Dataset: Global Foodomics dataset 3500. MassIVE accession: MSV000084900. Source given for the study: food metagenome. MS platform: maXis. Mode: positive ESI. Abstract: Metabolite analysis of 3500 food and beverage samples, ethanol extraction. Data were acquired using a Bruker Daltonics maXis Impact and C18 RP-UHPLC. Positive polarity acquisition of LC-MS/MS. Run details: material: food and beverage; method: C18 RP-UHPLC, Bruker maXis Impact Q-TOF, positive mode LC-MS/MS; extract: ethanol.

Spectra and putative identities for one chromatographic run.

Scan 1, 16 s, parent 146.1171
above 20% of base peak:
84.045 [C4H6NO+ loss of C3H10O]	87.044 [C4H7O2+ loss of C3H9N]	146.117 [precursor]
5-20%:
58.067	60.081 [C3H10N+ loss of C4H6O2]	84.083	86.097 [C5H12N+ loss of C2H4O2]	101.017	102.055 [C4H8NO2+ loss of C3H8]	144.101
Interpretation: Composition C7H16NO2+; not identified further.

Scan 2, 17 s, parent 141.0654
above 20% of base peak:
81.045 [C4H5N2+ loss of C2H4O2]	93.045 [C5H5N2+ loss of CH4O2]	95.060 [C5H7N2+ loss of CH2O2]	121.040
5-20%:
82.050	96.064	123.055 [C6H7N2O+ loss of H2O]	139.049
below 5%:
68.050 [C4H6N+ loss of C2H3NO2]	122.041
Interpretation: Ion C6H9N2O2+, likely [M+H]+ of C6H8N2O2; structure open.
Structure candidates for C6H8N2O2 [M+H]+, most likely first: 0.36 imidazole propionate, O=C(O)CCc1c[nH]cn1; 0.04 1-hydroxy-3-(1H-imidazol-4-yl)propan-2-one, O=C(CO)Cc1c[nH]cn1; 0.60 other

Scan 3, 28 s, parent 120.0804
above 20% of base peak:
91.054 [C7H7+ loss of CH3N]	103.054 [C8H7+ loss of NH3]	120.080 [precursor]
5-20%:
77.040	93.070 [C7H9+ loss of HCN]	95.050	102.046	104.056	105.045	118.066
Interpretation: Composition C8H10N+; not identified further. May be an in-source fragment.

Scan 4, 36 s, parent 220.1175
above 20% of base peak:
90.055 [C3H8NO2+ loss of C6H10O3]	98.023 [C4H4NO2+ loss of C5H14O3]	120.081 [C8H10N+ loss of CH8O5]	124.075 [C7H10NO+ loss of C2H8O4]	130.065 [C9H8N+ loss of H10O5]	142.085 [C7H12NO2+ loss of C2H6O3]	202.106 [C9H16NO4+ loss of H2O]
5-20%:
95.050 [C6H7O+ loss of C3H11NO4]	110.072	116.034 [C4H6NO3+ from *C(=O)NCCC(=O)O]
Interpretation: C9H17NO5, seen as [M+H]+; assigned to pantothenic acid, CC(C)(CO)C(O)C(=O)NCCC(=O)O. Class: Organooxygen compounds.
Structure candidates for C9H17NO5 [M+H]+, most likely first: 0.90 pantothenic acid, CC(C)(CO)C(O)C(=O)NCCC(=O)O; 0.10 other

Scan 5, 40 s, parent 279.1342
above 20% of base peak:
136.076 [C8H10NO+ loss of C6H9NO3]
5-20%:
91.055 [C7H7+ loss of C7H12N2O4]	116.070 [C5H10NO2+ loss of C9H9NO2]	119.048 [C8H7O+ loss of C6H12N2O3]	129.103	137.080
below 5%:
70.065 [C4H8N+]	118.065 [C8H8N+ loss of C6H11NO4]	130.087	147.044 [C9H7O2+ loss of C5H12N2O2]
Interpretation: Formula C14H18N2O4, ion [M+H]+. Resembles tyrosyl-proline (C1CCC(C(=O)O)N1C(=O)C(N)Cc1ccc(O)cc1) but not peak for peak; possibly an isomer.

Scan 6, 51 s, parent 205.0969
above 20% of base peak:
115.054 [C9H7+ loss of C2H6N2O2]	118.065 [C8H8N+ from *c1c[nH]c2ccccc12]	130.065 [C9H8N+ indolylmethyl (quinolinium)]	132.080 [C9H10N+ from *Cc1c[nH]c2ccccc12]	142.065 [C10H8N+ loss of CH5NO2]	143.072 [C10H9N+•]	144.080 [C10H10N+ loss of CH3NO2]	146.060 [C9H8NO+ loss of C2H5NO]	170.060 [C11H8NO+ loss of H2O + NH3]
5-20%:
159.091 [C10H11N2+ tryptophan immonium]
Interpretation: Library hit: Tryptophan; C11H12N2O2; [M+H]+; c1[nH]c2ccccc2c1CC(N)C(=O)O.

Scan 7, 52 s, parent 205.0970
above 20% of base peak:
115.054 [C9H7+ loss of C2H6N2O2]	118.065 [C8H8N+ from *c1c[nH]c2ccccc12]	130.064 [C9H8N+ indolylmethyl (quinolinium)]	132.080 [C9H10N+ from *Cc1c[nH]c2ccccc12]	142.065 [C10H8N+ loss of CH5NO2]	143.072 [C10H9N+•]	144.080 [C10H10N+ loss of CH3NO2]	146.060 [C9H8NO+ loss of C2H5NO]
5-20%:
159.091 [C10H11N2+ tryptophan immonium]	170.060 [C11H8NO+ loss of H2O + NH3]
Interpretation: [M+H]+ of Tryptophan (C11H12N2O2); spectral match. NC(Cc1c[nH]c2ccccc12)C(=O)O Isomers are not excluded.

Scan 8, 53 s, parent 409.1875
above 20% of base peak:
146.060 [C9H8NO+]	188.070 [C11H10NO2+]	205.097 [C11H13N2O2+]
5-20%:
144.081 [C10H10N+]	189.074
below 5%:
132.080	147.063	159.091 [C10H11N2+]	170.060	206.101
Interpretation: Composition C22H25N4O4+; not identified further.
Structure candidates for C11H12N2O2 [2M+H]+, most likely first: 0.30 Tryptophan, NC(Cc1c[nH]c2ccccc12)C(=O)O; 0.70 other

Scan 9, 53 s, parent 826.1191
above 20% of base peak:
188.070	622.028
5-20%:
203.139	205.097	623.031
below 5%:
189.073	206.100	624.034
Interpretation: Unknown.

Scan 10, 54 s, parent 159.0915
above 20% of base peak:
115.054 [C9H7+ loss of CH4N2]	116.055	117.058 [C8H7N+•]	130.065 [C9H8N+ loss of CH3N]	132.080 [C9H10N+ loss of HCN]	142.065 [C10H8N+ loss of NH3]
5-20%:
118.061	131.069	143.071	159.092 [precursor]
Interpretation: Ion C10H11N2+, likely [M+H]+ of C10H10N2; structure open. Class: Indoles and derivatives.
Structure candidates for C10H10N2 [M+H]+, most likely first: 0.39 1,2,3,4-tetrahydropyrrolo[2,3-b]indole, c1ccc2c3c([nH]c2c1)NCC3; 0.10 3-(aziridin-2-yl)-1H-indole, c1ccc2c(C3CN3)c[nH]c2c1; 0.06 2-(1H-indol-3-yl)ethanimine, N=CCc1c[nH]c2ccccc12; 0.45 other

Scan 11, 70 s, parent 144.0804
above 20% of base peak:
91.054 [C7H7+ loss of C3H3N]	115.054 [C9H7+ loss of CH3N]	116.061 [C9H8+•]	117.059	144.079 [precursor]
5-20%:
103.054 [C8H7+ loss of C2H3N]	127.051	128.051	129.055	142.065
Interpretation: Composition C10H10N+; not identified further.

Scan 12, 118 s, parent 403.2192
above 20% of base peak:
86.097 [C5H12N+]	129.102 [C6H13N2O+]	247.128 [C10H19N2O5+ loss of C7H12N2O2]
5-20%:
72.081 [C4H10N+]	130.105	157.098 [C7H13N2O2+]	187.109
below 5%:
134.046	185.166
Interpretation: Ion C17H31N4O7+, likely [M+H]+ of C17H30N4O7; structure open. Class: Polypeptides.
Structure candidates for C17H30N4O7 [M+H]+, most likely first: 0.18 CC(C)CC(NC(=O)C(NC(=O)CN)C(C)C)C(=O)NC(CC(=O)O)C(=O)O (in silico); 0.03 CCC(C)C(NC(=O)C(NC(=O)CN)C(C)C)C(=O)NC(CC(=O)O)C(=O)O (in silico); 0.79 other

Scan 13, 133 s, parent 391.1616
above 20% of base peak:
146.060 [C9H8NO+]	188.070 [C11H10NO2+]
5-20%:
102.056 [C4H8NO2+]	118.064 [C8H8N+]	124.039 [C6H6NO2+]	132.083	141.067	159.092 [C10H11N2+]	189.073	205.098 [C11H13N2O2+ loss of C7H10N2O4]
Interpretation: Ion C18H23N4O6+, likely [M+H]+ of C18H22N4O6; structure open.
Structure candidates for C18H22N4O6 [M+H]+, most likely first: 0.30 NCC(=O)NC(CCC(=O)O)C(=O)NC(Cc1c[nH]c2ccccc12)C(=O)O; 0.05 NC(CCC(=O)O)C(=O)NCC(=O)NC(Cc1c[nH]c2ccccc12)C(=O)O; 0.65 other

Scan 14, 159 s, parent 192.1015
above 20% of base peak:
108.080 [C7H10N+ loss of C4H4O2]	134.060 [C8H8NO+ loss of C3H6O]	135.045 [C8H7O2+ loss of C3H7N]	150.090 [C9H12NO+ loss of C2H2O]	181.074	192.102 [precursor]
5-20%:
107.049 [C7H7O+ loss of C4H7NO]	122.061 [C7H8NO+ loss of C4H6O]	164.072	174.089
Interpretation: Composition C11H14NO2+; not identified further. Class: Pyridines and derivatives.

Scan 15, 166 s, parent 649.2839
above 20% of base peak:
120.081 [C8H10N+]	147.112 [C6H15N2O2+]	649.283 [precursor]
5-20%:
129.102 [C6H13N2O+]	130.086 [C6H12NO2+]	227.068 [C10H7N6O+]	294.181 [C15H24N3O3+]	295.187	356.110	405.214 [C20H29N4O5+]
Interpretation: Ion C29H41N6O11+, likely [M+H]+ of C29H40N6O11; structure open.
Structure candidates for C29H40N6O11 [M+H]+, most likely first: 0.22 NCCCCC(NC(=O)C(Cc1ccccc1)NC(=O)C(CCC(=O)O)NC(=O)C(CC(=O)O)NC(=O)C1CCC(=O)N1)C(=O)O (in silico); 0.78 other

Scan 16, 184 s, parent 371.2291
above 20% of base peak:
72.082	116.070 [C5H10NO2+]	129.102 [C6H13N2O+]	157.096 [C7H13N2O2+]
5-20%:
70.069	84.081 [C5H10N+]	130.108	215.140 [C10H19N2O3+ loss of C7H12N2O2]	288.985
below 5%:
136.074
Interpretation: Ion C17H31N4O5+, likely [M+H]+ of C17H30N4O5; structure open.
Structure candidates for C17H30N4O5 [M+H]+, most likely first: 0.18 CC(C)C(NC(=O)CN)C(=O)NC(C(=O)N1CCCC1C(=O)O)C(C)C (in silico); 0.82 other

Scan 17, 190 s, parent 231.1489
above 20% of base peak:
103.053 [C8H7+ loss of C6H12N2O]	111.092 [C6H11N2+ loss of C8H8O]	121.064 [C8H9O+ loss of C6H10N2]
5-20%:
93.070 [C7H9+ loss of C7H10N2O]	122.068	231.150 [precursor]
below 5%:
70.066	91.055 [C7H7+ loss of C7H12N2O]	95.048
Interpretation: Composition C14H19N2O+; not identified further.

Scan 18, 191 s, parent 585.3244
above 20% of base peak:
86.097 [C5H12N+]	147.076 [C5H11N2O3+]	185.092 [C8H13N2O3+]	213.087	260.160 [C11H22N3O4+]	326.171 [C15H24N3O5+]	439.256 [C21H35N4O6+ loss of C5H10N2O3]
5-20%:
196.060	327.175	585.327 [precursor]
Interpretation: Ion C26H45N6O9+, likely [M+H]+ of C26H44N6O9; structure open.

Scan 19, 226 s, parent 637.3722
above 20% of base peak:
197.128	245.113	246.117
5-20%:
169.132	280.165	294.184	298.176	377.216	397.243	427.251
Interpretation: Unknown.

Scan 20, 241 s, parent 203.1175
above 20% of base peak:
144.081 [C10H10N+ from *CCc1c[nH]c2ccccc12]
5-20%:
117.070 [C9H9+ loss of C3H6N2O]	143.074 [C10H9N+•]	145.081
below 5%:
115.055
Interpretation: C12H14N2O, seen as [M+H]+; assigned to N-Acetyltryptamine, CC(=O)NCCc1c[nH]c2ccccc12. Class: Indoles and derivatives.
Structure candidates for C12H14N2O [M+H]+, most likely first: 0.94 N-Acetyltryptamine, CC(=O)NCCc1c[nH]c2ccccc12; 0.06 other

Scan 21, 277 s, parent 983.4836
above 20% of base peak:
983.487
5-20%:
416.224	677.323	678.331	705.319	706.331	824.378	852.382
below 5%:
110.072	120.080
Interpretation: Unassigned.

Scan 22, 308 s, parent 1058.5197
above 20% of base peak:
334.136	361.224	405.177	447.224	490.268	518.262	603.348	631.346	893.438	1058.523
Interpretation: No annotation.

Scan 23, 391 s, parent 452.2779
above 20% of base peak:
311.257 [C19H35O3+ loss of C2H8NO4P]
5-20%:
184.071	196.083	280.263 [C18H34NO+ loss of C3H9O6P]	312.259
below 5%:
452.273 [precursor]
Interpretation: Composition C21H43NO7P+; not identified further.

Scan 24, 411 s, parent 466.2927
above 20% of base peak:
325.274 [C20H37O3+ loss of C2H8NO4P]	326.278
5-20%:
104.108	155.010 [C3H8O5P+]	184.073 [C5H15NO4P+]	294.278 [C19H36NO+ loss of C3H9O6P]
below 5%:
124.996	251.237	327.277	426.191
Interpretation: Composition C22H45NO7P+; not identified further.

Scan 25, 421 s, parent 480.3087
above 20% of base peak:
339.288 [C21H39O3+ loss of C2H8NO4P]	340.292
5-20%:
83.085 [C6H11+]	97.100 [C7H13+]	109.101 [C8H13+]	111.117 [C8H15+]	135.117 [C10H15+]	308.295 [C20H38NO+ loss of C3H9O6P]	313.271	420.212
Interpretation: lysophosphatidylethanolamine; LPE 18:1; C23H46NO7P; [M+H]+.

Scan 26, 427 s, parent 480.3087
above 20% of base peak:
339.289 [C21H39O3+ loss of C2H8NO4P]	340.293
5-20%:
155.010 [C3H8O5P+]	308.297
below 5%:
98.983	184.073	196.084	265.252 [C18H33O+]	309.297	341.297
Interpretation: [M+H]+ of LPE 18:1, C23H46NO7P (rule-based lipid annotation).

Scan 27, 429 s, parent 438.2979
above 20% of base peak:
266.284 [C18H36N+ loss of C3H9O6P]	284.295 [C18H38NO+ loss of C3H7O5P]
5-20%:
98.982	155.011 [C3H8O5P+]	159.072	267.286	355.214	364.265	420.285 [C21H43NO5P+ loss of H2O]	438.297 [precursor]
Interpretation: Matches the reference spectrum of LPE O-16:1: C21H44NO6P, ion [M+H]+. Double-bond position and branching are not determined.

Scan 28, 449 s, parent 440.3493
above 20% of base peak:
113.071 [C5H9N2O+]	159.076 [C6H11N2O3+]
5-20%:
114.054 [C5H8NO2+]	114.074	115.086 [C5H11N2O+]	121.100	160.079	247.241 [C18H31+ loss of C6H15N3O4]	265.252 [C18H33O+ loss of C6H13N3O3]	423.323 [C24H43N2O4+ loss of NH3]
Interpretation: FA 18:1 amide of citrulline, C24H45N3O4, [M+H]+ (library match).

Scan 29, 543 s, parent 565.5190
above 20% of base peak:
121.101 [C9H13+]	135.117 [C10H15+]	149.132 [C11H17+]	163.147 [C12H19+]	247.241 [C18H31+]	265.253 [C18H33O+]	266.256	310.309
5-20%:
177.165	283.264 [C18H35O2+]
Interpretation: Composition C36H69O4+; not identified further.

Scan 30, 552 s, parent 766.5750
above 20% of base peak:
184.073 [C5H15NO4P+]
5-20%:
146.981	707.492	766.567 [precursor]
below 5%:
86.096	124.998	279.265	708.502	709.504
Interpretation: Composition C44H81NO7P+; not identified further.

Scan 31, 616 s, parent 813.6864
above 20% of base peak:
184.074 [C5H15NO4P+]
5-20%:
185.079	200.951
below 5%:
207.997	605.545	810.651	813.682 [precursor]
Interpretation: Fragments are those of a sphingomyelin. Mass fits SM 42:2;O2, C47H93N2O6P, as [M+H]+.

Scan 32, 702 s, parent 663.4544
above 20% of base peak:
439.204 [C26H32O4P+]	495.267 [C30H40O4P+ loss of C12H24]	496.270	551.328 [C34H48O4P+ loss of C8H16]	552.329	607.391 [C38H56O4P+ loss of C4H8]	663.453 [precursor]
5-20%:
158.962	226.951	608.400 [C38H57O4P+•]
Interpretation: Level 2: Tris(2,4-di-tert-butylphenyl)phosphate | C42H63O4P | [M+H]+ | c1cc(C(C)(C)C)cc(C(C)(C)C)c1OP(=O)(Oc1ccc(C(C)(C)C)cc1C(C)(C)C)Oc1ccc(C(C)(C)C)cc1C(C)(C)C

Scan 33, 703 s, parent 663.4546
above 20% of base peak:
439.203 [C26H32O4P+]	495.265 [C30H40O4P+ loss of C12H24]	496.271	551.328 [C34H48O4P+ loss of C8H16]	552.333	607.393 [C38H56O4P+ loss of C4H8]	608.393
5-20%:
440.209	553.340 [C34H50O4P+ loss of C8H14]	663.458 [precursor]
Interpretation: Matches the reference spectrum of Tris(2,4-di-tert-butylphenyl)phosphate. Formula C42H63O4P, ion [M+H]+, structure CC(C)(C)c1ccc(OP(=O)(Oc2ccc(C(C)(C)C)cc2C(C)(C)C)Oc2ccc(C(C)(C)C)cc2C(C)(C)C)c(C(C)(C)C)c1. Stereochemistry is not determined.
